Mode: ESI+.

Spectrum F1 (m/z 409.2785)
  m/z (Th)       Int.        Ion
   337.172          2
   268.034          2
   221.813          2
   207.838          2
   170.971          2
   115.075          3
   101.059        100  C5H9O2+
    87.044         11  C4H7O2+
    73.028          3
    59.049         11   C3H7O+
    57.070          2
The ion is C20H41O8+. (p = 0.92). Observed at 2.7 min.
Candidates for C20H40O8 [M+H]+, with the chance of each: CC(=O)OCC(C)OCC(C)OCC(C)OCC(C)OCC(C)OCC(C)O (in silico) (0.11); CC(=O)OC(C)COC(C)COC(C)COC(C)COC(C)COC(C)CO (in silico) (0.08); other (0.81)

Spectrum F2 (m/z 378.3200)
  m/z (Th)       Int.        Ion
   363.309          5
   362.230         11
   335.278         14 C18H39O5+ loss of C2H5N
   195.122         37 C8H19O5+
   177.111         13
   151.096          9 C6H15O4+
   133.086         45
   128.031          8
   107.070          7 C4H11O3+
   101.059         14  C5H9O2+
    99.117          4
    97.101          5   C7H13+
    89.059        100
    87.044          9  C4H7O2+
    85.101         24   C6H13+
    83.085          4   C6H11+
    73.065          5   C4H9O+
    73.028          5  C3H5O2+
    71.085         25   C5H11+
    69.070          5    C5H9+
    59.049         12   C3H7O+
    57.070         26    C4H9+
The ion is C20H44NO5+. (p = 0.99). Observed at 3.1 min.

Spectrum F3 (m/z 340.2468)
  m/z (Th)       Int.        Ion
   340.247          6 precursor
   322.237          3 C19H32NO3+ loss of H2O
   217.194          3  C16H25+
   161.132          6  C12H17+
   147.117          2  C11H15+
   135.116          5  C10H15+
   121.101          3   C9H13+
   109.101          5   C8H13+
   106.050        100 C3H8NO3+
    97.064          2   C6H9O+
    95.085         11   C7H11+
    88.039          9 C3H6NO2+
    87.044          3
    81.070          6    C6H9+
    73.028          3
    69.070          4    C5H9+
    67.054          2    C5H7+
    60.044         17  C2H6NO+
Level 3: related to the [M+H-H2O]+ ion of 3-hydroxylauroyl serine, CCCCCCCCCC(O)CC(=O)NC(CO)C(=O)O, with +C4H6 (+54.0470 Da). That gives C19H34NO4+. The formula is firmer than the structure. Observed at 3.1 min.

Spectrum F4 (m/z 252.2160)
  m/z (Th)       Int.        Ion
   235.169         11
   233.153          8
   217.158          9
   177.974         19
   175.111          9
   149.096          8
   147.117          9
   133.101          8
   131.106         25 C7H15O2+
   123.080          7  C8H11O+
   117.091         12 C6H13O2+
   107.085          9   C8H11+
   101.059          9  C5H9O2+
    99.080          8  C6H11O+
    95.085          9   C7H11+
    81.070          8    C6H9+
    73.065         74   C4H9O+
    73.028         10  C3H5O2+
    71.049          9   C4H7O+
    59.049        100   C3H7O+
    57.070         11    C4H9+
    57.033         11   C3H5O+
Ion C12H30NO4+, likely [M+NH4]+ of C12H26O4; structure open. (p = 0.95). Observed at 3.1 min.

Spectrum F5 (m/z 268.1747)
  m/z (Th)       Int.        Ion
   251.164          5
   233.153          8
   207.138          4
   195.122         23 C8H19O5+ loss of C3H7NO
   191.142          5
   133.086         17
   127.075          6 C7H11O2+
   125.096          4  C8H13O+
   121.101          5   C9H13+
   109.101          5   C8H13+
   109.065          4   C7H9O+
   107.085          6   C8H11+
    99.080          4  C6H11O+
    98.984         16
    95.085          6   C7H11+
    89.059         34  C4H9O2+
    81.070          6    C6H9+
    73.028        100  C3H5O2+
    71.049          5   C4H7O+
    69.070          6    C5H9+
    59.049          7   C3H7O+
    57.070          6    C4H9+
Ion C11H26NO6+, likely [M+NH4]+ of C11H22O6; structure open. (p = 0.98). Observed at 3.5 min.

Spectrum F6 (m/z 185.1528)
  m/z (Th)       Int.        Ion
   185.153          8 precursor
   167.142          3
   167.106          5
   141.090          4 C8H13O2+ loss of C3H8
   139.111          3
   125.059          4
   111.116         28 C8H15+ loss of C3H6O2
   109.101          4
   107.085          7 C8H11+ loss of C3H10O2
    97.101         59 C7H13+ loss of C4H8O2
    95.085          4 C7H11+ loss of C4H10O2
    87.080          4
    85.101         11   C6H13+
    83.085         52   C6H11+
    73.064          5   C4H9O+
    71.085         19   C5H11+
    71.049          6   C4H7O+
    69.070        100    C5H9+
    59.049          6   C3H7O+
    57.070         27    C4H9+
    55.054         45    C4H7+
    43.018          4
Ion C11H21O2+, likely [M+H]+ of C11H20O2; structure open. (p = 0.86). Observed at 2.8 min.

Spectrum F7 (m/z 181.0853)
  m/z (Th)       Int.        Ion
   181.086         56 precursor
   163.148         38
   163.111         63
   163.075         37 C10H11O2+ loss of H2O
   145.101         23
   139.075         23 C8H11O2+ loss of C2H2O
   135.116         51
   135.080         27 C9H11O+ loss of CH2O2
   123.080         43 C8H11O+ loss of C2H2O2
   121.101        100
   121.064         27 C8H9O+ loss of C2H4O2
   111.080         23 C7H11O+ loss of C3H2O2
   109.101         20 C8H13+ loss of C2O3
   107.085         41 C8H11+ loss of C2H2O3
    95.085         30 C7H11+ loss of C3H2O3
    95.049         46 C6H7O+ loss of C4H6O2
    93.070         32 C7H9+ loss of C3H4O3
    81.070         26    C6H9+
    71.049         27   C4H7O+
    57.070         42    C4H9+
    45.033         30   C2H5O+
    43.018         37   C2H3O+
Ion C10H13O3+, likely [M+H]+ of C10H12O3; structure open. (p = 0.97). Observed at 2.9 min.

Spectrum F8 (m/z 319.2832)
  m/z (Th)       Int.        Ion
   244.075          2
   214.065          2
   151.096         17 C6H15O4+
   133.086         14
   107.070          6 C4H11O3+
    99.117          3   C7H15+
    90.063          2
    89.059        100
    85.101         23   C6H13+
    73.065          3   C4H9O+
    71.085         32   C5H11+
    69.070          2
    59.049          7
    57.070         38    C4H9+
[M+H]+ of Triethylene Glycol Monododecyl Ether (C18H38O4); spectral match. CCCCCCCCCCCCOCCOCCOCCO Chain, branch and double-bond positions are not determined. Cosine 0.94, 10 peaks. Observed at 3.2 min.

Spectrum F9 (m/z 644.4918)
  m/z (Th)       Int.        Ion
   215.163         11 C12H23O3+
   177.112         19 C8H17O4+
   175.132         10 C9H19O3+
   157.122         24 C9H17O2+
   155.106         11 C9H15O2+
   143.106         13 C8H15O2+
   133.085         59
   124.080         13
   117.091         35 C6H13O2+
   115.075         11 C6H11O2+
   103.075          8 C5H11O2+
   102.067         13
   101.059         11  C5H9O2+
    99.080         47  C6H11O+
    89.059        100  C4H9O2+
    87.062         10
    87.044         34  C4H7O2+
    85.064         19   C5H9O+
    81.070          8    C6H9+
    80.054         10
    73.065         10   C4H9O+
    73.028         25  C3H5O2+
Ion C32H70NO11+, likely [M+NH4]+ of C32H66O11; structure open. (p = 0.96). Observed at 3.1 min.

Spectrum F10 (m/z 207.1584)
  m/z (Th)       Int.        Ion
   179.971          3
   162.956          5
   149.961          4
   148.977          3
   132.945          3
   131.950         20
   131.106          4
   130.966         38
   118.966          5
    89.940          3
    74.068          3
    73.065        100   C4H9O+
    59.049         22   C3H7O+
    57.033          5   C3H5O+
Ion C10H23O4+, likely [M+H]+ of C10H22O4; structure open. (p = 0.99). Observed at 3.3 min.
Candidates for C10H22O4 [M+H]+, with the chance of each: COCC(C)OCC(C)OCC(C)O (0.37); 2-[2-(2-methoxypropoxy)propoxy]propan-1-ol, COC(C)COC(C)COC(C)CO (0.07); 1-[2-(2-methoxypropoxy)propoxy]propan-2-ol, COC(C)COC(C)COCC(C)O (0.05); other (0.51)

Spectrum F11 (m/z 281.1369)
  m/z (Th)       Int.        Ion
   265.143         18
   239.148         34
   167.055         27
   149.096         16 C10H13O+
   133.085         35
   125.096         18  C8H13O+
   111.116         20   C8H15+
   109.101         36   C8H13+
   101.059         21  C5H9O2+
    99.044         17  C5H7O2+
    97.101         27   C7H13+
    95.085         23   C7H11+
    89.059         56  C4H9O2+
    87.044        100  C4H7O2+
    83.085         32   C6H11+
    81.070         20    C6H9+
    73.028         90  C3H5O2+
    71.085         25   C5H11+
    69.070         42    C5H9+
    60.044         31
    59.049         26   C3H7O+
    57.070         56    C4H9+
The ion is C15H21O5+. (p = 0.99). Observed at 2.7 min.

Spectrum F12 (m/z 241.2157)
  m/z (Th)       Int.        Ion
   241.216         62 precursor
   223.132         62
   205.122         71
   181.122         59
   135.116         51
   127.111         57  C8H15O+
   125.096         67  C8H13O+
   123.080         51  C8H11O+
   121.101         62   C9H13+
   109.101         91   C8H13+
   109.064         46   C7H9O+
   107.085         57   C8H11+
    99.044        100  C5H7O2+
    95.085         79   C7H11+
    95.049         50   C6H7O+
    89.059         47
    83.085         63   C6H11+
    81.070         56    C6H9+
    73.028         77  C3H5O2+
    71.049         94   C4H7O+
    69.070         66    C5H9+
    57.070         92    C4H9+
Ion C15H29O2+, likely [M+H]+ of C15H28O2; structure open. (p = 0.99). Observed at 3.1 min.

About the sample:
Source: Archangium primigenium
MS platform: Orbitrap Fusion
Run details: method: Orbitrap Fusion
Dataset: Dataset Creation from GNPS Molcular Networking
